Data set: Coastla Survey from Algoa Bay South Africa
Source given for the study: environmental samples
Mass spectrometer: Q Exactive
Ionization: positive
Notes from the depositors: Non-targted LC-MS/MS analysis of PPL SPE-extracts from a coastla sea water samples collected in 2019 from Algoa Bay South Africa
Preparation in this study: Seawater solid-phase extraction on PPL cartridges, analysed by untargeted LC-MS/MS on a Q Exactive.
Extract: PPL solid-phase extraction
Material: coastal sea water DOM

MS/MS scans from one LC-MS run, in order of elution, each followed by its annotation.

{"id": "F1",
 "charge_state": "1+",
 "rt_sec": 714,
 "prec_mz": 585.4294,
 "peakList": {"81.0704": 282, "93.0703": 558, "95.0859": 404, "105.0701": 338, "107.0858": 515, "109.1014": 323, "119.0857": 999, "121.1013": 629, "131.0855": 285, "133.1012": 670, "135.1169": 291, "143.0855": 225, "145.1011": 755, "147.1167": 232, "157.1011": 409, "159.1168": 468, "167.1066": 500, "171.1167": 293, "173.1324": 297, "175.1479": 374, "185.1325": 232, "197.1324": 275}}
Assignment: Formula C40H56O3, ion [M+H]+. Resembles Antheraxanthin (CC(C=CC=C(C)C=CC1=C(C)CC(O)CC1(C)C)=CC=CC=C(C)C=CC=C(C)C=CC12OC1(C)CC(O)CC2(C)C) but not peak for peak; possibly an isomer.
Peak formulas, by exact mass: 93.0703 C7H9+ | 95.0859 C7H11+ | 105.0701 C8H9+ | 107.0858 C8H11+ | 109.1014 C8H13+ | 119.0857 C9H11+ | 121.1013 C9H13+ | 131.0855 C10H11+ | 133.1012 C10H13+ | 135.1169 C10H15+ | 143.0855 C11H11+ | 145.1011 C11H13+ | 147.1167 C11H15+ | 157.1011 C12H13+ | 159.1168 C12H15+ | 171.1167 C13H15+ | 173.1324 C13H17+ | 175.1479 C13H19+ | 185.1325 C14H17+ | 197.1324 C15H17+

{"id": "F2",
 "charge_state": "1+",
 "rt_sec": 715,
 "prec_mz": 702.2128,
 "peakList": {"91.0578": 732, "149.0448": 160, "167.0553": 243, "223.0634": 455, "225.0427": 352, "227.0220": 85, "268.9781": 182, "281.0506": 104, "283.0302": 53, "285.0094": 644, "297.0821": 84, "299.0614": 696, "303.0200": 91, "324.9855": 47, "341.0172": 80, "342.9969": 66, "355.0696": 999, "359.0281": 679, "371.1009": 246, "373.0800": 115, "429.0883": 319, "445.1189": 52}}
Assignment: Unassigned.

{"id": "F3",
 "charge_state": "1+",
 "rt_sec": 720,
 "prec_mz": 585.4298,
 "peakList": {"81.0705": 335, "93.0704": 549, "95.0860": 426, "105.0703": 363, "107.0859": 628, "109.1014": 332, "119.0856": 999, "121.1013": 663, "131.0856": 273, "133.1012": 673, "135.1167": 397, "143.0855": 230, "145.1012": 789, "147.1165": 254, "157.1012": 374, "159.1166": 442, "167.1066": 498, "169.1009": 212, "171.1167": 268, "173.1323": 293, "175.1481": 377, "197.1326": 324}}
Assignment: [M+H]+ of C40H56O3. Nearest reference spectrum Antheraxanthin, CC(C=CC=C(C)C=CC1=C(C)CC(O)CC1(C)C)=CC=CC=C(C)C=CC=C(C)C=CC12OC1(C)CC(O)CC2(C)C; the fit is partial, so an isomer is as likely. Compound class: Lipids and lipid-like molecules > Prenol lipids.
Peak formulas, by exact mass: 93.0704 C7H9+ | 95.0860 C7H11+ | 105.0703 C8H9+ | 107.0859 C8H11+ | 109.1014 C8H13+ | 119.0856 C9H11+ | 121.1013 C9H13+ | 131.0856 C10H11+ | 133.1012 C10H13+ | 135.1167 C10H15+ | 143.0855 C11H11+ | 145.1012 C11H13+ | 147.1165 C11H15+ | 157.1012 C12H13+ | 159.1166 C12H15+ | 169.1009 C13H13+ | 171.1167 C13H15+ | 173.1323 C13H17+ | 175.1481 C13H19+ | 197.1326 C15H17+

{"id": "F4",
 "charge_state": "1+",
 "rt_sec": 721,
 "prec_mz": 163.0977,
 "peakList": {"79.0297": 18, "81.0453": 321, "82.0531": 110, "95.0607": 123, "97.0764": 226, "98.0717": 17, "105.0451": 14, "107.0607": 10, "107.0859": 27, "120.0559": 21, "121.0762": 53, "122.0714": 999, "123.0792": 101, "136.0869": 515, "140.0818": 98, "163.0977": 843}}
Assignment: The ion is C8H11N4+. (p = 1.00).
Peak formulas, by exact mass: 81.0453 C4H5N2+ | 95.0607 C5H7N2+ | 97.0764 C5H9N2+ | 121.0762 C7H9N2+ | 122.0714 C6H8N3+ | 123.0792 C6H9N3+• | 136.0869 C7H10N3+ | 163.0977 C8H11N4+ precursor

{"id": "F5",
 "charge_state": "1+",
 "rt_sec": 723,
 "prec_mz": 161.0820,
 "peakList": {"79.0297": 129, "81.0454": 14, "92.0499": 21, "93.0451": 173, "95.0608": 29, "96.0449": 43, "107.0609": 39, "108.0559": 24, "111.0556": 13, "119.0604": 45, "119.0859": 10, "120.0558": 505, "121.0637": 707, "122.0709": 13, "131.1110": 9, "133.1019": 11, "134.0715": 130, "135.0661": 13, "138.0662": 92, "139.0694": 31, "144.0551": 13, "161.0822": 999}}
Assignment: The ion is C8H9N4+. (p = 1.00).
Peak formulas, by exact mass: 79.0297 C4H3N2+ | 93.0451 C5H5N2+ | 95.0608 C5H7N2+ | 107.0609 C6H7N2+ | 119.0604 C7H7N2+ | 120.0558 C6H6N3+ | 121.0637 C6H7N3+• | 134.0715 C7H8N3+ | 161.0822 C8H9N4+ precursor

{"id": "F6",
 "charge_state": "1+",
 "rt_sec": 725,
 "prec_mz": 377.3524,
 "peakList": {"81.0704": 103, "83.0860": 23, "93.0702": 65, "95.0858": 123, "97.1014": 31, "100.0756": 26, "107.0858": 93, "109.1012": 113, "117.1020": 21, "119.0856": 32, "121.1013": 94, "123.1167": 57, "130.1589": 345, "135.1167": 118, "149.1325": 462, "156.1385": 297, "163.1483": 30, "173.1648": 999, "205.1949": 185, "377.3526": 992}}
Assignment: Likely formula C24H44N2O ([M+H]+, ion C24H45N2O+). (p = 0.95).
Peak formulas, by exact mass: 81.0704 C6H9+ | 93.0702 C7H9+ | 95.0858 C7H11+ | 107.0858 C8H11+ | 109.1012 C8H13+ | 121.1013 C9H13+ | 123.1167 C9H15+ | 130.1589 C8H20N+ | 135.1167 C10H15+ | 149.1325 C11H17+ | 156.1385 C9H18NO+ | 173.1648 C9H21N2O+ | 205.1949 C15H25+ | 377.3526 C24H45N2O+ precursor

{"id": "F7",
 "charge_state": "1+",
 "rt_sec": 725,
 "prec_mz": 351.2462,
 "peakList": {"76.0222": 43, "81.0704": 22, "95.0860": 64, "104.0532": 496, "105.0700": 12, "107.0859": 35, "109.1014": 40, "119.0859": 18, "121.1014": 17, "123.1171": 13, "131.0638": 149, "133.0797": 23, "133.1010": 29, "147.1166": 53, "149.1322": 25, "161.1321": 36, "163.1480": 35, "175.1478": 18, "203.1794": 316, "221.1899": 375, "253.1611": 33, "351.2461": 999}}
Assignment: C20H35N2OS+ fits the precursor and fragments; [M+H]+ of C20H34N2OS. Structure not assigned.
Peak formulas, by exact mass: 76.0222 C2H6NS+ | 81.0704 C6H9+ | 95.0860 C7H11+ | 104.0532 C4H10NS+ | 107.0859 C8H11+ | 109.1014 C8H13+ | 131.0638 C5H11N2S+ | 133.0797 C5H13N2S+ | 133.1010 C10H13+ | 147.1166 C11H15+ | 149.1322 C11H17+ | 161.1321 C12H17+ | 163.1480 C12H19+ | 203.1794 C15H23+ | 221.1899 C15H25O+ | 351.2461 C20H35N2OS+ precursor

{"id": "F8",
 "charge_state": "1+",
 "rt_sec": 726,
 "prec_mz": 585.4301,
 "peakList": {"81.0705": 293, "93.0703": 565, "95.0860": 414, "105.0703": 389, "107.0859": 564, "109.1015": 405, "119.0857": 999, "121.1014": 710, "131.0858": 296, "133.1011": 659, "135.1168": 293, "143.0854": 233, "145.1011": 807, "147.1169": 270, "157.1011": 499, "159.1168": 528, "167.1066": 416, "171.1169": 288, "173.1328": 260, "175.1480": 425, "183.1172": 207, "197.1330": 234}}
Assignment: Level 3: C40H56O3 | [M+H]+ | Antheraxanthin or isomer | C(=CC(C)=CC=CC=C(C)C=CC=C(C)C=CC12OC1(C)CC(O)CC2(C)C)C=C(C)C=CC1=C(C)CC(O)CC1(C)C. (Lipids and lipid-like molecules / Prenol lipids).
Peak formulas, by exact mass: 93.0703 C7H9+ | 95.0860 C7H11+ | 105.0703 C8H9+ | 107.0859 C8H11+ | 109.1015 C8H13+ | 119.0857 C9H11+ | 121.1014 C9H13+ | 131.0858 C10H11+ | 133.1011 C10H13+ | 135.1168 C10H15+ | 143.0854 C11H11+ | 145.1011 C11H13+ | 147.1169 C11H15+ | 157.1011 C12H13+ | 159.1168 C12H15+ | 171.1169 C13H15+ | 173.1328 C13H17+ | 175.1480 C13H19+ | 183.1172 C14H15+ | 197.1330 C15H17+

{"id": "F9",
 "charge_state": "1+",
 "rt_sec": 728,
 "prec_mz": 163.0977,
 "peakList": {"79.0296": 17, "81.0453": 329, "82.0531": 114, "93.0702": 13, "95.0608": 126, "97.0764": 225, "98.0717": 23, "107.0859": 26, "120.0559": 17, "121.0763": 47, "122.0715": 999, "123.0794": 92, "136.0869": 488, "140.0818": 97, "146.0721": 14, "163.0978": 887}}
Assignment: The ion is C8H11N4+. (p = 1.00).
Peak formulas, by exact mass: 81.0453 C4H5N2+ | 95.0608 C5H7N2+ | 97.0764 C5H9N2+ | 121.0763 C7H9N2+ | 122.0715 C6H8N3+ | 136.0869 C7H10N3+ | 163.0978 C8H11N4+ precursor

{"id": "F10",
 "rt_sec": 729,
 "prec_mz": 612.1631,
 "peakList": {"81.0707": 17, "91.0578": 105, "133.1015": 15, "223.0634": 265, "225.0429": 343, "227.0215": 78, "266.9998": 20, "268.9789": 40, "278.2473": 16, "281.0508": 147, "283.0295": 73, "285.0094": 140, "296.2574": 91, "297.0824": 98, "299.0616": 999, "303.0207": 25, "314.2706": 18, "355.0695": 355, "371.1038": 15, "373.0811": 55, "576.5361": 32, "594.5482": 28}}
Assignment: Unknown.

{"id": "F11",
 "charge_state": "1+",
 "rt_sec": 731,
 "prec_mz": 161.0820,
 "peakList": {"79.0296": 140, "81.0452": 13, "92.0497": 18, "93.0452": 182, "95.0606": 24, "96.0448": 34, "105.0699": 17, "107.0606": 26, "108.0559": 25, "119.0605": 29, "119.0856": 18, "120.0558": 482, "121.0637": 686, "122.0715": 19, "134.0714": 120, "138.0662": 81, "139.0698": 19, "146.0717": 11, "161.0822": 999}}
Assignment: The ion is C8H9N4+. (p = 1.00).
Peak formulas, by exact mass: 79.0296 C4H3N2+ | 93.0452 C5H5N2+ | 119.0605 C7H7N2+ | 120.0558 C6H6N3+ | 121.0637 C6H7N3+• | 134.0714 C7H8N3+ | 161.0822 C8H9N4+ precursor

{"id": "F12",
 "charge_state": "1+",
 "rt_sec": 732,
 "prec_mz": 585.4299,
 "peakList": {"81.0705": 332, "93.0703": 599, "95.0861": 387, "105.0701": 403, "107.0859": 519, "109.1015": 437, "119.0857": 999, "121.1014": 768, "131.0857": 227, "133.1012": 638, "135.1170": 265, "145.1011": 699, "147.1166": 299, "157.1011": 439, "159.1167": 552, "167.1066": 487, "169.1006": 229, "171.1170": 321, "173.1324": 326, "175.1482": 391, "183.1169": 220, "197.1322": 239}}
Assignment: [M+H]+ of C40H56O3. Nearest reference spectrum Antheraxanthin, CC(C=CC=C(C)C=CC1=C(C)CC(O)CC1(C)C)=CC=CC=C(C)C=CC=C(C)C=CC12OC1(C)CC(O)CC2(C)C; the fit is partial, so an isomer is as likely.
Peak formulas, by exact mass: 93.0703 C7H9+ | 95.0861 C7H11+ | 105.0701 C8H9+ | 107.0859 C8H11+ | 109.1015 C8H13+ | 119.0857 C9H11+ | 121.1014 C9H13+ | 131.0857 C10H11+ | 133.1012 C10H13+ | 135.1170 C10H15+ | 145.1011 C11H13+ | 147.1166 C11H15+ | 157.1011 C12H13+ | 159.1167 C12H15+ | 169.1006 C13H13+ | 171.1170 C13H15+ | 173.1324 C13H17+ | 175.1482 C13H19+ | 183.1169 C14H15+ | 197.1322 C15H17+

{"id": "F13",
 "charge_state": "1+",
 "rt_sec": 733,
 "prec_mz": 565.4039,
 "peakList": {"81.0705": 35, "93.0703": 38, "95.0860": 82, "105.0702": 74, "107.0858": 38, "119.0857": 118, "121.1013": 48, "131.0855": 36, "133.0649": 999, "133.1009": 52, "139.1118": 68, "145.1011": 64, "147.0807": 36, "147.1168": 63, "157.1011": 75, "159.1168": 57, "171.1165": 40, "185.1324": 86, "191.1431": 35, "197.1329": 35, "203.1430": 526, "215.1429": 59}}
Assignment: [M+H]+, C40H52O2, CC(C=CC=C(C)C=CC1=C(C)C(=O)CCC1(C)C)=CC=CC=C(C)C=CC=C(C)C=CC1=C(C)C(=O)CCC1(C)C, Canthaxanthin (Euglenanone) [level 2]. Belongs to Prenol lipids.
Peak formulas, by exact mass: 81.0705 C6H9+ | 93.0703 C7H9+ | 95.0860 C7H11+ | 105.0702 C8H9+ | 107.0858 C8H11+ | 119.0857 C9H11+ | 121.1013 C9H13+ | 131.0855 C10H11+ | 133.0649 C9H9O+ | 133.1009 C10H13+ | 139.1118 C9H15O+ | 145.1011 C11H13+ | 147.0807 C10H11O+ | 147.1168 C11H15+ | 157.1011 C12H13+ | 159.1168 C12H15+ | 171.1165 C13H15+ | 185.1324 C14H17+ | 191.1431 C13H19O+ | 197.1329 C15H17+ | 203.1430 C14H19O+ | 215.1429 C15H19O+

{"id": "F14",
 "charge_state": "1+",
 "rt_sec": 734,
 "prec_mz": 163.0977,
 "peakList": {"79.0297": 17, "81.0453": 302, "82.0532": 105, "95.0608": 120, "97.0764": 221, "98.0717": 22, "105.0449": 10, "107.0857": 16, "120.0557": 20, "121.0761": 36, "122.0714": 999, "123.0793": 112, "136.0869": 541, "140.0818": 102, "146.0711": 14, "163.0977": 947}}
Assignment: The ion is C8H11N4+. (p = 1.00).
Peak formulas, by exact mass: 81.0453 C4H5N2+ | 95.0608 C5H7N2+ | 97.0764 C5H9N2+ | 122.0714 C6H8N3+ | 123.0793 C6H9N3+• | 136.0869 C7H10N3+ | 163.0977 C8H11N4+ precursor

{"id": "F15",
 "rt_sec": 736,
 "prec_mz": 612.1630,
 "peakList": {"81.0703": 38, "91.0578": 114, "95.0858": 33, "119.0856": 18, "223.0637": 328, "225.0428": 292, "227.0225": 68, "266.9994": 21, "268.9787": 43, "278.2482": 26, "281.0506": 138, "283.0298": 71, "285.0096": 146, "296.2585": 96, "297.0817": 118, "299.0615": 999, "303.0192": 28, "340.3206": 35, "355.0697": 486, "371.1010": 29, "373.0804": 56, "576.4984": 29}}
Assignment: Unassigned.

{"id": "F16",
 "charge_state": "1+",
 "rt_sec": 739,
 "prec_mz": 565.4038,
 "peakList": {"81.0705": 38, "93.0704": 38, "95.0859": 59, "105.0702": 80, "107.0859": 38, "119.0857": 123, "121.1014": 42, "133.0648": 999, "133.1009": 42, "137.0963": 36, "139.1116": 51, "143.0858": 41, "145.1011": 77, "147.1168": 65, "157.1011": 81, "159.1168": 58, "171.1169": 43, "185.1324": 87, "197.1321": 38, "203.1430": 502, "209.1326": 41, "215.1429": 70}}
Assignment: Level 2: Canthaxanthin (Euglenanone) | C40H52O2 | [M+H]+ | CC(C=CC=C(C)C=CC1=C(C)C(=O)CCC1(C)C)=CC=CC=C(C)C=CC=C(C)C=CC1=C(C)C(=O)CCC1(C)C. Class: Prenol lipids.
Peak formulas, by exact mass: 81.0705 C6H9+ | 93.0704 C7H9+ | 95.0859 C7H11+ | 105.0702 C8H9+ | 107.0859 C8H11+ | 119.0857 C9H11+ | 121.1014 C9H13+ | 133.0648 C9H9O+ | 133.1009 C10H13+ | 137.0963 C9H13O+ | 139.1116 C9H15O+ | 143.0858 C11H11+ | 145.1011 C11H13+ | 147.1168 C11H15+ | 157.1011 C12H13+ | 159.1168 C12H15+ | 171.1169 C13H15+ | 185.1324 C14H17+ | 197.1321 C15H17+ | 203.1430 C14H19O+ | 209.1326 C16H17+ | 215.1429 C15H19O+

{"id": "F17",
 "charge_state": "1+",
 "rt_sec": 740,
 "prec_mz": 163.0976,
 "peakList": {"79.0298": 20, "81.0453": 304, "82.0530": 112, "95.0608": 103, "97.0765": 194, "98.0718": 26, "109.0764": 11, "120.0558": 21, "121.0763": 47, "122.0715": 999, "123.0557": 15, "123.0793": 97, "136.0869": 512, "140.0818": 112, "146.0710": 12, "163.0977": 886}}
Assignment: The ion is C8H11N4+. (p = 1.00).
Peak formulas, by exact mass: 81.0453 C4H5N2+ | 95.0608 C5H7N2+ | 97.0765 C5H9N2+ | 121.0763 C7H9N2+ | 122.0715 C6H8N3+ | 136.0869 C7H10N3+ | 163.0977 C8H11N4+ precursor

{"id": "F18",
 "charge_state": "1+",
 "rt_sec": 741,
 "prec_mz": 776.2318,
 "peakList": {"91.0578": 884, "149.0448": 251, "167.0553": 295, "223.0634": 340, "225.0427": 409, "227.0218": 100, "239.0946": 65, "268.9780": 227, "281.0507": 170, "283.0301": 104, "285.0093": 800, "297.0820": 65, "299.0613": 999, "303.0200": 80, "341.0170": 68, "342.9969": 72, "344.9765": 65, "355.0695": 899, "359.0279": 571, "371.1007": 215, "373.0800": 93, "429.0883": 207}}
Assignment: Unknown.

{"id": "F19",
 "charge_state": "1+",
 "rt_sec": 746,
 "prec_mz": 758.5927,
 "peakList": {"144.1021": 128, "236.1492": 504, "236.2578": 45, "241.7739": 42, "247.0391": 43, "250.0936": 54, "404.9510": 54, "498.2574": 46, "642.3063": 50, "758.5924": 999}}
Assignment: Fragments are those of a DGTS or DGTA betaine lipid. Mass fits DGTS 36:5, C46H79NO7, as [M+H]+.
Peak formulas, by exact mass: 144.1021 C7H14NO2+ | 236.1492 C10H22NO5+ | 758.5924 C46H80NO7+ precursor

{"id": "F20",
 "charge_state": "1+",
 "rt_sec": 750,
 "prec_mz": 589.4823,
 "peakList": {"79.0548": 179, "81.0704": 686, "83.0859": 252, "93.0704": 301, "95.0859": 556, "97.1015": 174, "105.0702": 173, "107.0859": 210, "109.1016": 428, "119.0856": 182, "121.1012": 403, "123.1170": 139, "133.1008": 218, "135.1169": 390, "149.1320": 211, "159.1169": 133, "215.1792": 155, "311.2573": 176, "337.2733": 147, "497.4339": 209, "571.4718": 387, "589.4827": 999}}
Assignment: The ion is C37H65O5+. (p = 0.95).
Peak formulas, by exact mass: 79.0548 C6H7+ | 81.0704 C6H9+ | 83.0859 C6H11+ | 93.0704 C7H9+ | 95.0859 C7H11+ | 97.1015 C7H13+ | 105.0702 C8H9+ | 107.0859 C8H11+ | 109.1016 C8H13+ | 119.0856 C9H11+ | 121.1012 C9H13+ | 123.1170 C9H15+ | 133.1008 C10H13+ | 135.1169 C10H15+ | 149.1320 C11H17+ | 159.1169 C12H15+ | 215.1792 C16H23+ | 337.2733 C21H37O3+ | 571.4718 C37H63O4+ | 589.4827 C37H65O5+ precursor
